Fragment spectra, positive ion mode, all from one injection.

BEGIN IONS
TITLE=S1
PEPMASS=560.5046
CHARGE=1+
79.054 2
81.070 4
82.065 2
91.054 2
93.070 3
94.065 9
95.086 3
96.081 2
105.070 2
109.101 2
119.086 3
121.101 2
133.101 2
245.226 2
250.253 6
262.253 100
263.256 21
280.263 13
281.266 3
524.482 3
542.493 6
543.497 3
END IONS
C36H66NO3+; most likely C36H65NO3 as [M+H]+. No structure assigned. Estimated probability 0.96. Retention time: 6.7 min.
Peak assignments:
- 94.065 = C6H8N+
- 250.253 = C17H32N+
- 262.253 = C18H32N+
- 280.263 = C18H34NO+
- 542.493 = C36H64NO2+ (H2O lost)

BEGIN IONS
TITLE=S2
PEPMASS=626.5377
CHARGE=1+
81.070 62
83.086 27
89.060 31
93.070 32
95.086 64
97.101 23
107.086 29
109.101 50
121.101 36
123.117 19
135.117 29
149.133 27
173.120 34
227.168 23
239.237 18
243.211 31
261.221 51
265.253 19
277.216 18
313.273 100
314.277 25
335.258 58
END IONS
Ion formula C37H72NO6+; adduct and structure open. Estimated probability 0.99. Retention time: 6.7 min.
Peak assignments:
- 81.070 = C6H9+
- 83.086 = C6H11+
- 93.070 = C7H9+
- 95.086 = C7H11+
- 97.101 = C7H13+
- 107.086 = C8H11+
- 109.101 = C8H13+
- 121.101 = C9H13+
- 123.117 = C9H15+
- 135.117 = C10H15+
- 149.133 = C11H17+
- 173.120 = C12H15N+•
- 227.168 = C16H21N+•
- 239.237 = C16H31O+
- 243.211 = C18H27+
- 261.221 = C18H29O+
- 265.253 = C18H33O+
- 277.216 = C18H29O2+
- 313.273 = C19H37O3+
- 335.258 = C21H35O3+

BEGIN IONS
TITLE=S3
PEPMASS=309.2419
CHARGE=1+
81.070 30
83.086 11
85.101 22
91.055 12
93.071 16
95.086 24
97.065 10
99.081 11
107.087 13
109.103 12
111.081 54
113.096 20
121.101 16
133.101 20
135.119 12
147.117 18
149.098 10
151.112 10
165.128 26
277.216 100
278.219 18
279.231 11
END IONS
Ion formula C19H33O3+; adduct and structure open. Estimated probability 1.00. Retention time: 6.8 min.
Peak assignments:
- 81.070 = C6H9+
- 83.086 = C6H11+
- 85.101 = C6H13+
- 91.055 = C7H7+
- 95.086 = C7H11+
- 97.065 = C6H9O+
- 99.081 = C6H11O+
- 111.081 = C7H11O+
- 113.096 = C7H13O+
- 121.101 = C9H13+
- 133.101 = C10H13+
- 147.117 = C11H15+
- 151.112 = C10H15O+
- 165.128 = C11H17O+
- 277.216 = C18H29O2+ (CH4O lost)
- 279.231 = C18H31O2+ (CH2O lost)

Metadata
Organism: Zea mays
Acquired on: Q-Exactive
Preparation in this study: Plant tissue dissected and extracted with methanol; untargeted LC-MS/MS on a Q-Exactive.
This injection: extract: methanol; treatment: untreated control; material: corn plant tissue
Data set: Corn-Bacillus Interaction V
Keywords: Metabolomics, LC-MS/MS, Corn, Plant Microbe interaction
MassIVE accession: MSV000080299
